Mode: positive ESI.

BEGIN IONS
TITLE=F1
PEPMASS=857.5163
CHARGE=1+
283.0190 100 C6H13NaO9P+
857.5176 26 C43H79NaO13P+ precursor
575.5017 12
284.0234 7
855.4966 7
576.5063 6
573.4869 6
597.4860 5
265.0086 3
258.0097 3
598.4868 2
855.6261 2
596.4709 2
END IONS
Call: Ion C43H79NaO13P+, likely [M+Na]+ of C43H79O13P; structure open. Likely class: Glycerophospholipids. It comes off at 12.2 min.

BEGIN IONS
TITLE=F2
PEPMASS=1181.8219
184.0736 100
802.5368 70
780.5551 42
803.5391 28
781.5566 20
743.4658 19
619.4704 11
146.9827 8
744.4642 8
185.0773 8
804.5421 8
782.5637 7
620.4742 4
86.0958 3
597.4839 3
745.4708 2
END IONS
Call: No confident match or formula. It comes off at 10.8 min.

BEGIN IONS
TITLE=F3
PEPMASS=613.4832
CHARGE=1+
613.4827 100 C39H65O5+ precursor
335.2588 50 C21H35O3+
261.2213 24 C18H29O+
595.4727 16 C39H63O4+ (loss of H2O)
337.2727 15 C21H37O3+
121.1017 12 C9H13+
259.2068 12
147.1163 12 C11H15+
336.2624 12
135.1167 12 C10H15+
149.1327 11 C11H17+
109.1010 11 C8H13+
133.1007 10 C10H13+
173.1332 10 C13H17+
95.0854 9 C7H11+
161.1322 9 C12H17+
159.1173 9 C12H15+
596.4779 9 C39H64O4+•
END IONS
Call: Ion C39H65O5+, likely [M+H]+ of C39H64O5; structure open. Likely class: Glycerolipids. It comes off at 9.6 min.

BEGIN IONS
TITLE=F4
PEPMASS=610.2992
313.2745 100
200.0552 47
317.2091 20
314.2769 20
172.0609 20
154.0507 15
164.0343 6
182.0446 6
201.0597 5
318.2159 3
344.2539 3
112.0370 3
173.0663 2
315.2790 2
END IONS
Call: Not annotated. It comes off at 7.3 min.

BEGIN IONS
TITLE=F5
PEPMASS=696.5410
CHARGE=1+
262.2531 100 C18H32N+
516.4796 23 C34H62NO2+
263.2554 22
557.4579 10
280.2638 10 C18H34NO+
250.2539 10 C17H32N+
518.4936 9 C34H64NO2+
696.5356 8 C40H74NO8+ precursor
245.2299 7
517.4855 7
534.4893 5 C34H64NO3+
272.2594 5 C16H34NO2+
504.4765 5 C33H62NO2+
133.1008 3
233.2274 3
121.1012 3
535.5010 3
184.0742 2
END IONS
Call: Ion C40H74NO8+, likely [M+H]+ of C40H73NO8; structure open. Likely class: Sphingolipids. It comes off at 10.0 min.

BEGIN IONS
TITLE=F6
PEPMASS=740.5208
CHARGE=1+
599.5036 100 C39H67O4+
600.5089 46
574.4872 19
573.4861 16 C37H65O4+
694.4523 13
164.0123 12
601.5059 12
306.2794 11 C20H36NO+
737.4922 9
596.4613 9
737.5961 8
263.2324 7
304.2611 7
135.1144 7
433.2383 6
335.2589 5 C21H35O3+
740.5180 5 C41H75NO8P+ precursor
595.4546 5
END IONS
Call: [M+H]+ of PE 36:4, C41H74NO8P (rule-based lipid annotation). It comes off at 12.6 min.

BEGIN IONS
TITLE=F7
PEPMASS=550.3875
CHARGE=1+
184.0731 100 C5H15NO4P+
550.3872 35 C28H57NO7P+ precursor
104.1069 15 C5H14NO+
185.0775 8
125.0004 7 C2H6O4P+
214.0246 7
258.1139 4
367.3230 4
337.2768 3
532.3732 3
138.0900 3
434.2944 2
533.3830 2
86.0962 2
END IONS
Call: Level 3: LPC 20:1 | C28H56NO7P | [M+H]+. It comes off at 7.8 min.

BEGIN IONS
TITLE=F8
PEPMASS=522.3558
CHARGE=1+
184.0734 100 C5H15NO4P+
522.3553 23 C26H53NO7P+ precursor
104.1070 21 C5H14NO+
185.0767 7
124.9996 6 C2H6O4P+
504.3451 5 C26H51NO6P+ (loss of H2O)
339.2899 5 C21H39O3+
86.0966 4
258.1098 3
END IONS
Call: lysophosphatidylcholine; LPC 18:1; C26H52NO7P; [M+H]+. It comes off at 7.2 min.

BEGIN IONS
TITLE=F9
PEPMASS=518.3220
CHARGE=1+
459.2487 100 C21H41NaO7P+ (loss of C3H9N)
460.2520 27
104.1070 26 C5H14NO+
313.2738 18 C19H37O3+
146.9820 15 C2H5NaO4P+
518.3211 14 C24H50NNaO7P+ precursor
184.0735 6
314.2781 4
461.2551 3
478.3288 3
86.0960 3 C5H12N+
415.2229 2 C19H37NaO6P+
END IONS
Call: Tentative: LPC 16:0 (C24H50NO7P, [M+Na]+). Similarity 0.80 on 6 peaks. It comes off at 7.0 min.

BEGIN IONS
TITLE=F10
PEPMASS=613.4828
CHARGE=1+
613.4817 100 C39H65O5+ precursor
335.2582 50 C21H35O3+
261.2213 33 C18H29O+
259.2040 21
337.2758 20
336.2593 16
135.1172 14 C10H15+
147.1176 14 C11H15+
121.1006 13 C9H13+
133.1010 13 C10H13+
595.4727 13 C39H63O4+ (loss of H2O)
333.2427 11 C21H33O3+
159.1161 11 C12H15+
81.0697 10 C6H9+
161.1333 9 C12H17+
95.0853 9 C7H11+
123.1163 8 C9H15+
145.1012 8 C11H13+
END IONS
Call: Ion C39H65O5+, likely [M+H]+ of C39H64O5; structure open. It comes off at 9.2 min.

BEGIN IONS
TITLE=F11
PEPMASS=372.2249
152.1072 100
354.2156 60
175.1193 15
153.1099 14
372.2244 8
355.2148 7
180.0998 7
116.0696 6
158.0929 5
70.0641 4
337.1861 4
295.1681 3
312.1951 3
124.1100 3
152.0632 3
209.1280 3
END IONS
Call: No annotation. It comes off at 3.0 min.

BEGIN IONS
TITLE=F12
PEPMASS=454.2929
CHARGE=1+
313.2737 100 C19H37O3+
314.2770 21
282.2787 16 C18H36NO+
155.0097 4 C3H8O5P+
283.2823 3
239.2373 3
315.2795 2
END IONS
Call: Lipid: LPE 16:0 (C21H44NO7P, [M+H]+). The spectrum gives chain length, not branching or attachment site. It comes off at 7.0 min.

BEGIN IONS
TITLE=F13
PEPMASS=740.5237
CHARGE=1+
599.5034 100 C39H67O4+
600.5070 46
601.5060 12
306.2790 10 C20H36NO+
737.4980 7
596.4751 5
164.0082 5
265.2548 4
337.2712 4
263.2404 4
574.4884 4
121.1008 4
694.4478 4
595.4734 3
261.2239 3
573.4933 3
304.2659 3
433.2295 3
END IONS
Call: [M+H]+ of PE 36:4, C41H74NO8P (rule-based lipid annotation). It comes off at 12.0 min.

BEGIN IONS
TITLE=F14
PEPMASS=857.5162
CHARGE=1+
283.0192 100 C6H13NaO9P+
857.5160 27 C43H79NaO13P+ precursor
575.5046 14 C37H67O4+
855.5010 7
284.0226 7
576.5071 6
597.4851 4
573.4869 4
599.5005 2
END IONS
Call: Ion C43H79NaO13P+, likely [M+Na]+ of C43H79O13P; structure open. It comes off at 13.1 min.

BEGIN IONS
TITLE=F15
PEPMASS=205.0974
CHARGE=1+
146.0600 100 C9H8NO+ (loss of C2H5NO)
118.0649 100 C8H8N+ (loss of C3H5NO2)
143.0729 56 C10H9N+•
144.0802 44 C10H10N+ (loss of CH3NO2)
132.0806 35 C9H10N+ (loss of C2H3NO2)
142.0642 25
170.0596 24 C11H8NO+ (loss of H2O + NH3)
130.0648 21 C9H8N+ indolylmethyl (quinolinium)
115.0536 17 C9H7+ (loss of C2H6N2O2)
159.0926 17 C10H11N2+ tryptophan immonium
188.0714 16 C11H10NO2+ (loss of NH3)
117.0582 16 C8H7N+•
147.0629 9
91.0554 7
119.0682 6
155.0602 6
149.1088 5
145.0817 4
END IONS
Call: Neutral formula C11H12N2O2 ([M+H]+); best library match Tryptophan, SMILES NC(Cc1c[nH]c2ccccc12)C(=O)O. Compound class: Organoheterocyclic compounds / Indoles and derivatives. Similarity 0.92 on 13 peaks. It comes off at 0.8 min.

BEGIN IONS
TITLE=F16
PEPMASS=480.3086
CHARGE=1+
339.2894 100 C21H39O3+
340.2929 25
308.2947 17 C20H38NO+
309.2973 4
155.0096 3
265.2529 3
341.2963 3
95.0853 2
173.0201 2
135.1160 2
END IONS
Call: Level 3: LPE 18:1 | C23H46NO7P | [M+H]+. It comes off at 7.1 min.

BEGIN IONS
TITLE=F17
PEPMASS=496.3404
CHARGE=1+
184.0735 100 C5H15NO4P+
496.3403 22 C24H51NO7P+ precursor
104.1070 21 C5H14NO+
124.9997 7 C2H6O4P+
185.0766 7
313.2740 6 C19H37O3+
478.3298 5 C24H49NO6P+ (loss of H2O)
86.0965 4
258.1102 3
END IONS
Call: [M+H]+ of LPC 16:0, C24H50NO7P (rule-based lipid annotation). It comes off at 7.0 min.

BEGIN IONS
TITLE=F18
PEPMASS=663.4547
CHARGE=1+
495.2669 100 C30H40O4P+
551.3298 80 C34H48O4P+
607.3914 45 C38H56O4P+ (loss of C4H8)
439.2046 34 C26H32O4P+
496.2696 33
552.3315 29
608.3946 21
663.4568 16 C42H64O4P+ precursor
440.2089 8
497.2715 8
383.1439 5
553.3356 5
609.3954 4
363.1736 2
661.5278 2
END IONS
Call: C42H63O4P, seen as [M+H]+. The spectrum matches Tris(2,4-di-tert-butylphenyl)phosphate, CC(C)(C)c1ccc(OP(=O)(Oc2ccc(C(C)(C)C)cc2C(C)(C)C)Oc2ccc(C(C)(C)C)cc2C(C)(C)C)c(C(C)(C)C)c1 (MSI level 2). Belongs to Organic phosphoric acids and derivatives. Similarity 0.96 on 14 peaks. It comes off at 11.8 min.

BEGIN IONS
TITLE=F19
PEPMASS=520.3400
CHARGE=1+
184.0734 100 C5H15NO4P+
104.1069 23 C5H14NO+
520.3401 23 C26H51NO7P+ precursor
124.9996 7 C2H6O4P+
185.0766 7
502.3295 5 C26H49NO6P+ (loss of H2O)
86.0966 4 C5H12N+
337.2741 4
258.1100 3
END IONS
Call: Lipid: LPC 18:2 (C26H50NO7P, [M+H]+). Double-bond position and branching are not determined. It comes off at 6.8 min.

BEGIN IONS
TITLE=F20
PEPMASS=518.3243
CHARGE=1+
184.0734 100 C5H15NO4P+
104.1069 23 C5H14NO+
518.3242 20 C26H49NO7P+ precursor
124.9997 7 C2H6O4P+
185.0765 7
500.3134 4 C26H47NO6P+ (loss of H2O)
86.0965 4 C5H12N+
258.1101 3
335.2584 3
END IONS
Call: Level 3: LPC 18:3 | C26H48NO7P | [M+H]+. It comes off at 6.5 min.

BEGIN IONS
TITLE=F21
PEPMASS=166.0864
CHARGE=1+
120.0808 100 C8H10N+ phenylalanine immonium
103.0541 70 C8H7+ (loss of CH5NO2)
105.0448 12
121.0834 9
104.0564 7
91.0545 6 C7H7+ benzyl/tropylium
93.0704 6 C7H9+ (loss of C2H3NO2)
95.0491 5 C6H7O+ (loss of C3H5NO)
79.0550 4 C6H7+ (loss of C3H5NO2)
109.0526 3
107.0496 3
119.0711 2
END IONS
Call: C9H11NO2, seen as [M+H]+. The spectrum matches Phenylalanine, NC(Cc1ccccc1)C(=O)O (MSI level 2). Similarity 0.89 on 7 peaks. It comes off at 0.4 min.

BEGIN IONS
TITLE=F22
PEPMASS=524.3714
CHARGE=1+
184.0732 100 C5H15NO4P+
524.3708 24 C26H55NO7P+ precursor
104.1069 21 C5H14NO+
124.9995 6 C2H6O4P+
185.0764 6
506.3602 5 C26H53NO6P+ (loss of H2O)
341.3057 4 C21H41O3+
86.0965 3
258.1101 3
END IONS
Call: [M+H]+ of LPC 18:0, C26H54NO7P (rule-based lipid annotation). The spectrum gives chain length, not branching or attachment site. It comes off at 7.7 min.

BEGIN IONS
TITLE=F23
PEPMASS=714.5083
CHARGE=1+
573.4879 100 C37H65O4+
574.4929 45
304.2652 11
575.4955 8
239.2339 6
282.2818 5
619.4704 4
313.2775 4
135.1183 4
121.1025 3
335.2581 3
597.4873 2
95.0851 2
261.2203 2
149.1318 2
END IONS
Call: Fragments are those of a phosphatidylethanolamine. Mass fits PE 34:3, C39H72NO8P, as [M+H]+. It comes off at 11.9 min.

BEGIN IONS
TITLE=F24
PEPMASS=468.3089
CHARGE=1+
184.0733 100 C5H15NO4P+
104.1073 21 C5H14NO+
468.3095 16 C22H47NO7P+ precursor
125.0003 8 C2H6O4P+
450.3021 6
285.2409 6
185.0775 4
86.0971 4
END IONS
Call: LPC 14:0, C22H46NO7P, [M+H]+; lysophosphatidylcholine by its class-specific fragments. The spectrum gives chain length, not branching or attachment site. It comes off at 6.4 min.

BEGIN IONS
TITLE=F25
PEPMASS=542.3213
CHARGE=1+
483.2480 100 C23H41NaO7P+ (loss of C3H9N)
484.2516 27
104.1070 22 C5H14NO+
542.3221 21
146.9817 16 C2H5NaO4P+
337.2744 11 C21H37O3+
485.2538 4
86.0967 4
502.3300 3
338.2775 2
473.1981 2
END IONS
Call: Ion C26H50NNaO7P+, likely [M+Na]+ of C26H50NO7P; structure open. Likely class: Glycerophospholipids. It comes off at 6.8 min.

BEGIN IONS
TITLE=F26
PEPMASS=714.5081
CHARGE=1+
573.4889 100 C37H65O4+
574.4922 41
304.2644 11 C20H34NO+
575.4944 7
282.2800 5 C18H36NO+
239.2371 4 C16H31O+
313.2749 3
335.2579 3
261.2218 3
121.1013 3
95.0856 2
109.1008 2
305.2672 2
135.1174 2
END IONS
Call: PE 34:3, C39H72NO8P, [M+H]+; phosphatidylethanolamine by its class-specific fragments. It comes off at 11.4 min.

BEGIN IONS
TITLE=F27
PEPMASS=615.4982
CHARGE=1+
615.4978 100 C39H67O5+ precursor
335.2594 29 C21H35O3+
337.2754 27
597.4878 19 C39H65O4+ (loss of H2O)
261.2213 17 C18H29O+
121.1024 11
339.2881 10 C21H39O3+
109.1016 8 C8H13+
147.1169 8 C11H15+
135.1170 8 C10H15+
598.4899 8
161.1322 7 C12H17+
149.1322 7 C11H17+
95.0863 7 C7H11+
338.2793 7
523.4515 7 C36H59O2+ (loss of C3H8O3)
336.2585 6
541.4624 6 C36H61O3+ (loss of C3H6O2)
END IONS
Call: Ion formula probably C39H67O5+. It comes off at 10.5 min.

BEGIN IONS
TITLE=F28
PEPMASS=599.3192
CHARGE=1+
339.2897 100 C21H39O3+
340.2930 24
155.0104 13 C3H8O5P+
265.2527 5 C18H33O+
173.0211 3
335.0731 3
261.0366 3
98.9837 3
341.2949 3
END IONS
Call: Ion C27H52O12P+, likely [M+H]+ of C27H51O12P; structure open. Likely class: Glycerophospholipids. It comes off at 6.9 min.

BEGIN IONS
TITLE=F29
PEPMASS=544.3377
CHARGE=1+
485.2646 100 C23H43NaO7P+ (loss of C3H9N)
486.2674 25
104.1069 23 C5H14NO+
544.3368 21 C26H52NNaO7P+ precursor
146.9815 17 C2H5NaO4P+
339.2906 15 C21H39O3+
487.2687 4
340.2926 3
86.0964 3
105.1095 2
END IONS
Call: Ion C26H52NNaO7P+, likely [M+Na]+ of C26H52NO7P; structure open. Likely class: Glycerophospholipids. It comes off at 7.2 min.

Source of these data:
Source given for the study: food metagenome
Mass spectrometer: maXis
Method: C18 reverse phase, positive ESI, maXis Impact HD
Extract: ethanol-water
Material: food
Project: GFOP - Food - Plate1-26;28
